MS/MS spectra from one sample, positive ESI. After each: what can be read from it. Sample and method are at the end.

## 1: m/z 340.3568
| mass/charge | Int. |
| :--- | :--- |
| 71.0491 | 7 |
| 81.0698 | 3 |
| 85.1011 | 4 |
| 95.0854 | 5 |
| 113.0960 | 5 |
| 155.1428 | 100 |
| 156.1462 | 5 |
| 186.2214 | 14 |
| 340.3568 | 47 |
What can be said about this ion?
Composition C22H46NO+; not identified further. Observed at 394 s.
Fragment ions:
- m/z 340.3568 C22H46NO+ precursor
- m/z 186.2214 C12H28N+
- m/z 155.1428 C10H19O+
- m/z 113.0960 C7H13O+
- m/z 95.0854 C7H11+
- m/z 85.1011 C6H13+
- m/z 71.0491 C4H7O+

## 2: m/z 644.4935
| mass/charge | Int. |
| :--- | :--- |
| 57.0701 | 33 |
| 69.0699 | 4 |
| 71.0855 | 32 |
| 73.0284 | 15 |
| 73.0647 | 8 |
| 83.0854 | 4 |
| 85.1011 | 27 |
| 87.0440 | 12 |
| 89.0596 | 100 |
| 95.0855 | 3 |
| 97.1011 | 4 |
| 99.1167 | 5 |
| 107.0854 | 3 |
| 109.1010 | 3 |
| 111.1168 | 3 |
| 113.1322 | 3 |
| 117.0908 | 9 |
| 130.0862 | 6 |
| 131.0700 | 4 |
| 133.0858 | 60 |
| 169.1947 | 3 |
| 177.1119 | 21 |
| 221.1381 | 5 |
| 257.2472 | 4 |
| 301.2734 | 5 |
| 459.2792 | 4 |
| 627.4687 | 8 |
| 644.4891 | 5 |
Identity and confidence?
Composition C32H70NO11+; not identified further. Likely class: Organooxygen compounds. Observed at 420 s.
Fragment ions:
- m/z 644.4891 C32H70NO11+ precursor
- m/z 627.4687 C32H67O11+ (NH3 lost)
- m/z 459.2792 C20H43O11+
- m/z 301.2734 C18H37O3+
- m/z 221.1381 C10H21O5+
- m/z 177.1119 C8H17O4+
- m/z 133.0858 C6H13O3+
- m/z 131.0700 C6H11O3+
- m/z 117.0908 C6H13O2+
- m/z 99.1167 C7H15+
- m/z 97.1011 C7H13+
- m/z 89.0596 C4H9O2+
- m/z 87.0440 C4H7O2+
- m/z 85.1011 C6H13+
- m/z 73.0647 C4H9O+
- m/z 73.0284 C3H5O2+
- m/z 71.0855 C5H11+
- m/z 57.0701 C4H9+

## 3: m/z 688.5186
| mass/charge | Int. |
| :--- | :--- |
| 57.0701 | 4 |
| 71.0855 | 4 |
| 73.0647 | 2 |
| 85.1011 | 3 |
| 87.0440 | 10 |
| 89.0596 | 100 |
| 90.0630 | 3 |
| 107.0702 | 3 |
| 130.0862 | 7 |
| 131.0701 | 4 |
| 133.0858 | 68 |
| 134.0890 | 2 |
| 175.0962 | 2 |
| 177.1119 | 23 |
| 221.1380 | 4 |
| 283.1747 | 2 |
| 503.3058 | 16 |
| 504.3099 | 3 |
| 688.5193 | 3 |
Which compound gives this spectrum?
Best ion formula, uncertain: C34H74NO12+. Observed at 427 s.
Fragment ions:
- m/z 688.5193 C34H74NO12+ precursor
- m/z 503.3058 C22H47O12+
- m/z 221.1380 C10H21O5+
- m/z 177.1119 C8H17O4+
- m/z 133.0858 C6H13O3+
- m/z 89.0596 C4H9O2+
- m/z 87.0440 C4H7O2+
- m/z 71.0855 C5H11+

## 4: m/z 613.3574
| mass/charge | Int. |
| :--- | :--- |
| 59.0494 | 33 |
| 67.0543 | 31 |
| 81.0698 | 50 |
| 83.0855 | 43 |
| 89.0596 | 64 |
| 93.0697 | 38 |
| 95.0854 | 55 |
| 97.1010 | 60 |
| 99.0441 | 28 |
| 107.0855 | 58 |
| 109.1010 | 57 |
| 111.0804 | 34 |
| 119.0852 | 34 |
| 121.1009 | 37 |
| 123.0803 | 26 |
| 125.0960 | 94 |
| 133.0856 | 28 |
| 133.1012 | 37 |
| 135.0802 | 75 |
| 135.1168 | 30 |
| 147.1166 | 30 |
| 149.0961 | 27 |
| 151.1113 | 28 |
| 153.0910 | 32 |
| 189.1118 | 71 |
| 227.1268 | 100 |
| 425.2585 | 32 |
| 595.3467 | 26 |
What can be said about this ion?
Best ion formula, uncertain: C32H53O11+. Another ion of the same compound would help confirm this. Observed at 377 s.
Fragment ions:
- m/z 595.3467 C32H51O10+ (H2O lost)
- m/z 227.1268 C12H19O4+
- m/z 189.1118 C9H17O4+
- m/z 153.0910 C9H13O2+
- m/z 151.1113 C10H15O+
- m/z 149.0961 C10H13O+
- m/z 147.1166 C11H15+
- m/z 135.1168 C10H15+
- m/z 135.0802 C9H11O+
- m/z 133.1012 C10H13+
- m/z 133.0856 C6H13O3+
- m/z 125.0960 C8H13O+
- m/z 123.0803 C8H11O+
- m/z 121.1009 C9H13+
- m/z 119.0852 C9H11+
- m/z 111.0804 C7H11O+
- m/z 109.1010 C8H13+
- m/z 107.0855 C8H11+
- m/z 99.0441 C5H7O2+
- m/z 97.1010 C7H13+
- m/z 95.0854 C7H11+
- m/z 93.0697 C7H9+
- m/z 89.0596 C4H9O2+
- m/z 83.0855 C6H11+
- m/z 81.0698 C6H9+
- m/z 67.0543 C5H7+
- m/z 59.0494 C3H7O+

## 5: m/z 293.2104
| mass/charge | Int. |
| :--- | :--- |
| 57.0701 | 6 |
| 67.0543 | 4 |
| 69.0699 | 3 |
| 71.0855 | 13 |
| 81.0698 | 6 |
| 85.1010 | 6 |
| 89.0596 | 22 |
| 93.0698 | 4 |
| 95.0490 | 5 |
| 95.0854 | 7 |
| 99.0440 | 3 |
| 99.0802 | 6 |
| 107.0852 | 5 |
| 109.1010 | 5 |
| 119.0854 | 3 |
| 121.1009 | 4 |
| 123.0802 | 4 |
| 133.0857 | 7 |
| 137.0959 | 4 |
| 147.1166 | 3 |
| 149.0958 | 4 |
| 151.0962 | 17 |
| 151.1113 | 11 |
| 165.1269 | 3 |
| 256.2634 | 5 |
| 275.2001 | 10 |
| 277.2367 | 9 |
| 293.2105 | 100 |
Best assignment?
Composition C18H29O3+; not identified further. Observed at 364 s.
Fragment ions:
- m/z 293.2105 C18H29O3+ precursor
- m/z 275.2001 C18H27O2+ (H2O lost)
- m/z 165.1269 C11H17O+
- m/z 151.1113 C10H15O+
- m/z 149.0958 C10H13O+
- m/z 147.1166 C11H15+
- m/z 137.0959 C9H13O+
- m/z 123.0802 C8H11O+
- m/z 121.1009 C9H13+
- m/z 119.0854 C9H11+
- m/z 109.1010 C8H13+
- m/z 107.0852 C8H11+
- m/z 99.0802 C6H11O+
- m/z 99.0440 C5H7O2+
- m/z 95.0854 C7H11+
- m/z 95.0490 C6H7O+
- m/z 93.0698 C7H9+
- m/z 85.1010 C6H13+
- m/z 81.0698 C6H9+
- m/z 71.0855 C5H11+
- m/z 69.0699 C5H9+
- m/z 67.0543 C5H7+
- m/z 57.0701 C4H9+

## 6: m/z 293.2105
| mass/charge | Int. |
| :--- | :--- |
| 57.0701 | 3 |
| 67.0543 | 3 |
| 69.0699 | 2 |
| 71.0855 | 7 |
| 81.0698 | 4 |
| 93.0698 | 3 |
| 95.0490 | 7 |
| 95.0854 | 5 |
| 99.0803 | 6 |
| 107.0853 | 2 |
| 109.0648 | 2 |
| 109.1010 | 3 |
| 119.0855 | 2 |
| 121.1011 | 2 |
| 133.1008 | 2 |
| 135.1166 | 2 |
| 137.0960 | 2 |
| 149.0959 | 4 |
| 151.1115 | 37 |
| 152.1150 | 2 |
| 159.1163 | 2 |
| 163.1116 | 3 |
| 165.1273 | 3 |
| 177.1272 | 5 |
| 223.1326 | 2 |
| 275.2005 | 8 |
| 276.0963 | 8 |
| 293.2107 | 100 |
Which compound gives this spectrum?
Composition C18H29O3+; not identified further. Observed at 375 s.
Fragment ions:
- m/z 293.2107 C18H29O3+ precursor
- m/z 275.2005 C18H27O2+ (H2O lost)
- m/z 223.1326 C13H19O3+ (C5H10 lost)
- m/z 177.1272 C12H17O+
- m/z 165.1273 C11H17O+
- m/z 163.1116 C11H15O+
- m/z 159.1163 C12H15+
- m/z 151.1115 C10H15O+
- m/z 149.0959 C10H13O+
- m/z 137.0960 C9H13O+
- m/z 135.1166 C10H15+
- m/z 133.1008 C10H13+
- m/z 121.1011 C9H13+
- m/z 119.0855 C9H11+
- m/z 109.1010 C8H13+
- m/z 109.0648 C7H9O+
- m/z 107.0853 C8H11+
- m/z 99.0803 C6H11O+
- m/z 95.0854 C7H11+
- m/z 95.0490 C6H7O+
- m/z 93.0698 C7H9+
- m/z 81.0698 C6H9+
- m/z 71.0855 C5H11+
- m/z 69.0699 C5H9+
- m/z 67.0543 C5H7+
- m/z 57.0701 C4H9+

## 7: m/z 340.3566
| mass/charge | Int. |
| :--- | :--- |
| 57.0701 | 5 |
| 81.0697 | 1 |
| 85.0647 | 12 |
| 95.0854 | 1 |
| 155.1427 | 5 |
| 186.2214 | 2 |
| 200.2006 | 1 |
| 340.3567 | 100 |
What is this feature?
Ion C22H46NO+, likely [M]+ of C22H46NO; structure open. Observed at 371 s.
Fragment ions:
- m/z 340.3567 C22H46NO+ precursor
- m/z 200.2006 C12H26NO+
- m/z 186.2214 C12H28N+
- m/z 155.1427 C10H19O+
- m/z 95.0854 C7H11+
- m/z 85.0647 C5H9O+
- m/z 81.0697 C6H9+
- m/z 57.0701 C4H9+

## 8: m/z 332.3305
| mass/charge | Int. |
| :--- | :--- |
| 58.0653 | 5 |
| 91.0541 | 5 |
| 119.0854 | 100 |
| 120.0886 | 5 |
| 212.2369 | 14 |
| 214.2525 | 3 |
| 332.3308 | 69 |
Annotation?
Composition C23H42N+; not identified further. Observed at 413 s.
Fragment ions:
- m/z 332.3308 C23H42N+ precursor
- m/z 212.2369 C14H30N+
- m/z 119.0854 C9H11+
- m/z 91.0541 C7H7+
- m/z 58.0653 C3H8N+

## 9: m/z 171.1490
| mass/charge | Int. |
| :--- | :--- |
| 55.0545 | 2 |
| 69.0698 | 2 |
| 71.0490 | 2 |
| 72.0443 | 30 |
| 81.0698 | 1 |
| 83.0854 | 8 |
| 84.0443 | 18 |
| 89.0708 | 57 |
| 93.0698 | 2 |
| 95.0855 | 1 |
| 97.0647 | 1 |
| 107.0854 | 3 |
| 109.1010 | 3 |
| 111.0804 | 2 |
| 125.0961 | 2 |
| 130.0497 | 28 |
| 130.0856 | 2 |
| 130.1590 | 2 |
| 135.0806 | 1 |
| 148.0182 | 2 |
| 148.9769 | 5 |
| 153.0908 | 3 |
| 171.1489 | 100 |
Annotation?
Ion C9H19N2O+, likely [M+H]+ of C9H18N2O; structure open. Observed at 397 s.
Possible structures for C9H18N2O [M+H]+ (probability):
- 3-Cyclohexyl-1,1-dimethylurea, CN(C)C(=O)NC1CCCCC1 (0.14)
- not listed (0.86)
Fragment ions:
- m/z 171.1489 C9H19N2O+ precursor
- m/z 125.0961 C8H13O+ (CH6N2 lost)
- m/z 109.1010 C8H13+ (CH6N2O lost)
- m/z 107.0854 C8H11+ (CH8N2O lost)
- m/z 89.0708 C3H9N2O+ (C6H10 lost)
- m/z 84.0443 C4H6NO+ (C5H13N lost)
- m/z 83.0854 C6H11+ (C3H8N2O lost)
- m/z 72.0443 C3H6NO+ (C6H13N lost)
- m/z 55.0545 C4H7+

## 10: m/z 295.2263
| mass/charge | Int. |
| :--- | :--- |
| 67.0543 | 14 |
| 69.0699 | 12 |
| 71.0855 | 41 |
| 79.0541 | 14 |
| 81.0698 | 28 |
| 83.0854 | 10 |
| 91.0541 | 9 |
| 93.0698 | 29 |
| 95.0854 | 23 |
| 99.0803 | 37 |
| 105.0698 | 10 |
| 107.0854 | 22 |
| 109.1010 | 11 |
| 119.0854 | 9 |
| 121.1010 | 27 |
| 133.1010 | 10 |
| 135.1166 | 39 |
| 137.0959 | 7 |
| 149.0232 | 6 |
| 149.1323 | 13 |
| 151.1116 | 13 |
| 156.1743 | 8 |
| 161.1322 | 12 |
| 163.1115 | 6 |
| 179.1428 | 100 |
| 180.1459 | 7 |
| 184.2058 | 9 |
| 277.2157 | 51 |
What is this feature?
Lipid FA 18:3;O (C18H30O3, [M+H]+), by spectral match. The places of the oxygens and of any double bond are not determined. Observed at 401 s.
Fragment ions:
- m/z 277.2157 C18H29O2+ (H2O lost)
- m/z 179.1428 C12H19O+
- m/z 163.1115 C11H15O+
- m/z 161.1322 C12H17+
- m/z 151.1116 C10H15O+
- m/z 149.1323 C11H17+
- m/z 137.0959 C9H13O+
- m/z 135.1166 C10H15+
- m/z 133.1010 C10H13+
- m/z 121.1010 C9H13+
- m/z 119.0854 C9H11+
- m/z 109.1010 C8H13+
- m/z 107.0854 C8H11+
- m/z 105.0698 C8H9+
- m/z 99.0803 C6H11O+
- m/z 95.0854 C7H11+
- m/z 93.0698 C7H9+
- m/z 91.0541 C7H7+
- m/z 83.0854 C6H11+
- m/z 81.0698 C6H9+
- m/z 79.0541 C6H7+
- m/z 71.0855 C5H11+
- m/z 69.0699 C5H9+
- m/z 67.0543 C5H7+

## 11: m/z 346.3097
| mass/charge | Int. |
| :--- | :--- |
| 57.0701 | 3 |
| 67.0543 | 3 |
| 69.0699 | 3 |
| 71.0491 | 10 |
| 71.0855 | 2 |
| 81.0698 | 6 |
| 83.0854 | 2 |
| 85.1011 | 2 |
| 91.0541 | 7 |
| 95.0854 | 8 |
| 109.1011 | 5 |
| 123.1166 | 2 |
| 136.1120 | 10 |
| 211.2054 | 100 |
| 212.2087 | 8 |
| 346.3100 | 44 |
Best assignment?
Ion C23H40NO+, likely [M]+ of C23H40NO; structure open. Observed at 370 s.
Possible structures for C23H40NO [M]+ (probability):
- CCCCCCCCCCC(=O)CCC[N+](C)(C)Cc1ccccc1 (in silico) (0.17)
- not listed (0.83)
Fragment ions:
- m/z 346.3100 C23H40NO+ precursor
- m/z 211.2054 C14H27O+
- m/z 136.1120 C9H14N+
- m/z 109.1011 C8H13+
- m/z 95.0854 C7H11+
- m/z 91.0541 C7H7+
- m/z 81.0698 C6H9+
- m/z 71.0491 C4H7O+

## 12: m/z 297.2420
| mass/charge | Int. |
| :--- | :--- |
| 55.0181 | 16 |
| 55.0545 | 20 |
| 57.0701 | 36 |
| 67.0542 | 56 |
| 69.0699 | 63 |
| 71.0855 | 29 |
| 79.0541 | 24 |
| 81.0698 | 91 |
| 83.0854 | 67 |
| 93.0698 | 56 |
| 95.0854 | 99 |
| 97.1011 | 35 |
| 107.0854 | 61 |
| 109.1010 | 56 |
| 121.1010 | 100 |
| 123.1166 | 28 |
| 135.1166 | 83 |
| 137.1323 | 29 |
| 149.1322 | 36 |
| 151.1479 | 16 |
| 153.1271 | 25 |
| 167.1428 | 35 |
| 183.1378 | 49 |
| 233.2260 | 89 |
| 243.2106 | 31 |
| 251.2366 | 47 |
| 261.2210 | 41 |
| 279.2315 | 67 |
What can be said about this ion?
Composition C18H33O3+; not identified further. Observed at 428 s.
Fragment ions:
- m/z 279.2315 C18H31O2+ (H2O lost)
- m/z 261.2210 C18H29O+ (2 H2O lost)
- m/z 251.2366 C17H31O+ (CH2O2 lost)
- m/z 243.2106 C18H27+ (3 H2O lost)
- m/z 233.2260 C17H29+ (CH2O2 + H2O lost)
- m/z 183.1378 C11H19O2+
- m/z 167.1428 C11H19O+
- m/z 153.1271 C10H17O+
- m/z 151.1479 C11H19+
- m/z 149.1322 C11H17+
- m/z 137.1323 C10H17+
- m/z 135.1166 C10H15+
- m/z 123.1166 C9H15+
- m/z 121.1010 C9H13+
- m/z 109.1010 C8H13+
- m/z 107.0854 C8H11+
- m/z 97.1011 C7H13+
- m/z 95.0854 C7H11+
- m/z 93.0698 C7H9+
- m/z 83.0854 C6H11+
- m/z 81.0698 C6H9+
- m/z 79.0541 C6H7+
- m/z 71.0855 C5H11+
- m/z 69.0699 C5H9+
- m/z 67.0542 C5H7+
- m/z 57.0701 C4H9+
- m/z 55.0545 C4H7+
- m/z 55.0181 C3H3O+

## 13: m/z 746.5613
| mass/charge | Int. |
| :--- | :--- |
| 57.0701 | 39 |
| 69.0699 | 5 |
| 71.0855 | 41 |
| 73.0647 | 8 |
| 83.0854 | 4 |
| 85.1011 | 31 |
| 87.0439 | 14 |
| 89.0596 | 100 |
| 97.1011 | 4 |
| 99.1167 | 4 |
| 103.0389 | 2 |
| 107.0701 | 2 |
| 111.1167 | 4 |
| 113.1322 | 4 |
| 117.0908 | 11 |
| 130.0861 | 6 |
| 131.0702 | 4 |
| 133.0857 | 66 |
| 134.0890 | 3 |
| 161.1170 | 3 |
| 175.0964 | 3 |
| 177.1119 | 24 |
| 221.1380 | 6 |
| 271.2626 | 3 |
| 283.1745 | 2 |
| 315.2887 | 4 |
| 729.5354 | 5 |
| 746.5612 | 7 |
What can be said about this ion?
Ion C37H80NO13+, likely [M+NH4]+ of C37H76O13; structure open. Likely class: Organooxygen compounds. Observed at 428 s.
Possible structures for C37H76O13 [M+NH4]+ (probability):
- CCCCCCCCCCCCCOCCOCCOCCOCCOCCOCCOCCOCCOCCOCCOCCOCCO (0.30)
- CC(C)CCCCCCCCCCOCCOCCOCCOCCOCCOCCOCCOCCOCCOCCOCCOCCO (0.06)
- not listed (0.64)
Fragment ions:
- m/z 746.5612 C37H80NO13+ precursor
- m/z 729.5354 C37H77O13+ (NH3 lost)
- m/z 315.2887 C19H39O3+
- m/z 221.1380 C10H21O5+
- m/z 177.1119 C8H17O4+
- m/z 133.0857 C6H13O3+
- m/z 131.0702 C6H11O3+
- m/z 117.0908 C6H13O2+
- m/z 99.1167 C7H15+
- m/z 97.1011 C7H13+
- m/z 89.0596 C4H9O2+
- m/z 87.0439 C4H7O2+
- m/z 85.1011 C6H13+
- m/z 73.0647 C4H9O+
- m/z 71.0855 C5H11+
- m/z 69.0699 C5H9+
- m/z 57.0701 C4H9+

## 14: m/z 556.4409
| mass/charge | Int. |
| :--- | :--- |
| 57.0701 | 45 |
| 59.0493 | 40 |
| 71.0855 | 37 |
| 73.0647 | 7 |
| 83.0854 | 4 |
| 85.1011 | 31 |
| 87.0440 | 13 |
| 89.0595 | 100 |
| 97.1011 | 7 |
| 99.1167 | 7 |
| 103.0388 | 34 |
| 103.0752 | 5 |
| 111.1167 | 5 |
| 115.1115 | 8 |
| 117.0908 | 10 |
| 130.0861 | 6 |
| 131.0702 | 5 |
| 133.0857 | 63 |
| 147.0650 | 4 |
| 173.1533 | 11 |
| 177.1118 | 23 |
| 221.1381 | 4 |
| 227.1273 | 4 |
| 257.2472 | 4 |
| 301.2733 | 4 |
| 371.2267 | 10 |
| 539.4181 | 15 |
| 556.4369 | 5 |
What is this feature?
Composition C28H62NO9+; not identified further. Likely class: Organooxygen compounds. Observed at 415 s.
Fragment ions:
- m/z 556.4369 C28H62NO9+ precursor
- m/z 371.2267 C16H35O9+
- m/z 221.1381 C10H21O5+
- m/z 177.1118 C8H17O4+
- m/z 173.1533 C10H21O2+
- m/z 147.0650 C6H11O4+
- m/z 133.0857 C6H13O3+
- m/z 131.0702 C6H11O3+
- m/z 117.0908 C6H13O2+
- m/z 115.1115 C7H15O+
- m/z 111.1167 C8H15+
- m/z 103.0752 C5H11O2+
- m/z 103.0388 C4H7O3+
- m/z 99.1167 C7H15+
- m/z 97.1011 C7H13+
- m/z 89.0595 C4H9O2+
- m/z 87.0440 C4H7O2+
- m/z 85.1011 C6H13+
- m/z 83.0854 C6H11+
- m/z 73.0647 C4H9O+
- m/z 71.0855 C5H11+
- m/z 59.0493 C3H7O+
- m/z 57.0701 C4H9+

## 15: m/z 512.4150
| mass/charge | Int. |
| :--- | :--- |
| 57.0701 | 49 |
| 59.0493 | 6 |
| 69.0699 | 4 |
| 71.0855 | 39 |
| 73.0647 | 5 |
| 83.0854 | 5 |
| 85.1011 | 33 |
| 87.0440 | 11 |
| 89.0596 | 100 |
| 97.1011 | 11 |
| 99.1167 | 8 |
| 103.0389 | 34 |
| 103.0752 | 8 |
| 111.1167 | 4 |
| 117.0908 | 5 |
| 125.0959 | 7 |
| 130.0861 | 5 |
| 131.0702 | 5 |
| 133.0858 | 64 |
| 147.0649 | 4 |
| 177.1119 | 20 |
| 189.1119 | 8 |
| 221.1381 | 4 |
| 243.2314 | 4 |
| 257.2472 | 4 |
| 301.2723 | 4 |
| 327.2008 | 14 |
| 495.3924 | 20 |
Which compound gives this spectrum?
Composition C26H58NO8+; not identified further. Observed at 417 s.
Fragment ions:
- m/z 327.2008 C14H31O8+
- m/z 221.1381 C10H21O5+
- m/z 189.1119 C9H17O4+
- m/z 177.1119 C8H17O4+
- m/z 133.0858 C6H13O3+
- m/z 131.0702 C6H11O3+
- m/z 125.0959 C8H13O+
- m/z 117.0908 C6H13O2+
- m/z 111.1167 C8H15+
- m/z 103.0752 C5H11O2+
- m/z 103.0389 C4H7O3+
- m/z 99.1167 C7H15+
- m/z 97.1011 C7H13+
- m/z 89.0596 C4H9O2+
- m/z 87.0440 C4H7O2+
- m/z 85.1011 C6H13+
- m/z 83.0854 C6H11+
- m/z 73.0647 C4H9O+
- m/z 71.0855 C5H11+
- m/z 59.0493 C3H7O+
- m/z 57.0701 C4H9+

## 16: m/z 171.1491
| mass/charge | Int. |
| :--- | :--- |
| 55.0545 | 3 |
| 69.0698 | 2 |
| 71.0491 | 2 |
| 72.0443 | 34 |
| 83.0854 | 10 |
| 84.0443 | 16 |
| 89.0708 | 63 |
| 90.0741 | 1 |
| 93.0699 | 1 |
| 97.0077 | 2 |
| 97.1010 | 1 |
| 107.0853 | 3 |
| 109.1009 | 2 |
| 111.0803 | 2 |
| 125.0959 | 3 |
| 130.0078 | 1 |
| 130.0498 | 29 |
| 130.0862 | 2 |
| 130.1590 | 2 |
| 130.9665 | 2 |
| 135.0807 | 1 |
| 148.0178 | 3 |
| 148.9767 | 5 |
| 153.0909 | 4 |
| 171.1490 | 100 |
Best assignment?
Ion C9H19N2O+, likely [M+H]+ of C9H18N2O; structure open. Observed at 386 s.
Possible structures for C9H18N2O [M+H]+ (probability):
- 3-Cyclohexyl-1,1-dimethylurea, CN(C)C(=O)NC1CCCCC1 (0.14)
- not listed (0.86)
Fragment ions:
- m/z 171.1490 C9H19N2O+ precursor
- m/z 125.0959 C8H13O+ (CH6N2 lost)
- m/z 107.0853 C8H11+ (CH8N2O lost)
- m/z 89.0708 C3H9N2O+ (C6H10 lost)
- m/z 84.0443 C4H6NO+ (C5H13N lost)
- m/z 83.0854 C6H11+ (C3H8N2O lost)
- m/z 72.0443 C3H6NO+ (C6H13N lost)
- m/z 55.0545 C4H7+

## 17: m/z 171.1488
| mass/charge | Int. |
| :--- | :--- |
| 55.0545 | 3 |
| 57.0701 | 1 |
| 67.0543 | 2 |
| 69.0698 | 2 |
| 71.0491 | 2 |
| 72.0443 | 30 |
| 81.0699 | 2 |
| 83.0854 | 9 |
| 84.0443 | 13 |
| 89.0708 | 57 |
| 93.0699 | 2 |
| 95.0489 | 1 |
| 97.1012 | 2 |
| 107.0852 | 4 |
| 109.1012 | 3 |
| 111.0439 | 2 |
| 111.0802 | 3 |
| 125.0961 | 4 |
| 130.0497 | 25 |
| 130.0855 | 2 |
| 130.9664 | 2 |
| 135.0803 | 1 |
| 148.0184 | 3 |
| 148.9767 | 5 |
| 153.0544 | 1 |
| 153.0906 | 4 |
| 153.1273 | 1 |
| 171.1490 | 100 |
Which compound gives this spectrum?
Ion C9H19N2O+, likely [M+H]+ of C9H18N2O; structure open. Observed at 362 s.
Possible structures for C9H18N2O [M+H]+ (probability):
- 3-Cyclohexyl-1,1-dimethylurea, CN(C)C(=O)NC1CCCCC1 (0.14)
- not listed (0.86)
Fragment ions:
- m/z 171.1490 C9H19N2O+ precursor
- m/z 125.0961 C8H13O+ (CH6N2 lost)
- m/z 111.0802 C7H11O+ (C2H8N2 lost)
- m/z 109.1012 C8H13+ (CH6N2O lost)
- m/z 107.0852 C8H11+ (CH8N2O lost)
- m/z 93.0699 C7H9+ (C2H10N2O lost)
- m/z 89.0708 C3H9N2O+ (C6H10 lost)
- m/z 84.0443 C4H6NO+ (C5H13N lost)
- m/z 83.0854 C6H11+ (C3H8N2O lost)
- m/z 72.0443 C3H6NO+ (C6H13N lost)
- m/z 55.0545 C4H7+

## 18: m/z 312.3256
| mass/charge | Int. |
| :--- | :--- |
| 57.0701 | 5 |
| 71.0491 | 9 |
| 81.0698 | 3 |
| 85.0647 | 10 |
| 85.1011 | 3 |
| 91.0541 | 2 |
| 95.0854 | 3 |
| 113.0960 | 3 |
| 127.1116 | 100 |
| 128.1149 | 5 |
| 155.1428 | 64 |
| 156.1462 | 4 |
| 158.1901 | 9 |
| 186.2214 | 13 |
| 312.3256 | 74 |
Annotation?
Composition C20H42NO+; not identified further. Observed at 357 s.
Fragment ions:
- m/z 312.3256 C20H42NO+ precursor
- m/z 186.2214 C12H28N+
- m/z 158.1901 C10H24N+
- m/z 155.1428 C10H19O+
- m/z 127.1116 C8H15O+
- m/z 85.0647 C5H9O+
- m/z 71.0491 C4H7O+
- m/z 57.0701 C4H9+

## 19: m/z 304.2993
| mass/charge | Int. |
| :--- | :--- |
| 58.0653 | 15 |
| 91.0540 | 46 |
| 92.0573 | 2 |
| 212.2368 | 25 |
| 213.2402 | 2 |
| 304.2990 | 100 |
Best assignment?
Composition C21H38N+; not identified further. Observed at 376 s.
Fragment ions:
- m/z 304.2990 C21H38N+ precursor
- m/z 212.2368 C14H30N+ (C7H8 lost)
- m/z 91.0540 C7H7+
- m/z 58.0653 C3H8N+

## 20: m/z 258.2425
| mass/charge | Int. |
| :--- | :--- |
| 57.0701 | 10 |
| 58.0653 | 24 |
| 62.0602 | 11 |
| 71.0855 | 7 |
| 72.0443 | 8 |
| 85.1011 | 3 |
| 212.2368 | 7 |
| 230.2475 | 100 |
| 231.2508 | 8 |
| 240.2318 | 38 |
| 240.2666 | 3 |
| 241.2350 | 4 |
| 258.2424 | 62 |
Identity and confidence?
Ion C15H32NO2+, likely [M+H]+ of C15H31NO2; structure open. Observed at 393 s.
Possible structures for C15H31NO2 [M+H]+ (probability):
- CCCCCCCCCCCCN(C=O)CCO (in silico) (0.20)
- not listed (0.80)
Fragment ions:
- m/z 258.2424 C15H32NO2+ precursor
- m/z 240.2318 C15H30NO+ (H2O lost)
- m/z 230.2475 C14H32NO+ (CO lost)
- m/z 212.2368 C14H30N+ (CH2O2 lost)
- m/z 72.0443 C3H6NO+
- m/z 71.0855 C5H11+
- m/z 62.0602 C2H8NO+
- m/z 58.0653 C3H8N+
- m/z 57.0701 C4H9+

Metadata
Source given for the study: built environment
Mass spectrometer: Q Exactive
Preparation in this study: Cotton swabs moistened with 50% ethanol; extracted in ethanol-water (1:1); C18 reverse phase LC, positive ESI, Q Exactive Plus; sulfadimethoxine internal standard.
Method: C18 positive ESI Q Exactive Plus
Material: cloth surface swab
Extract: 50% ethanol
Setting: research building
Surface location: freezer_room_floor
Title: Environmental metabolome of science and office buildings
Tags: built environment
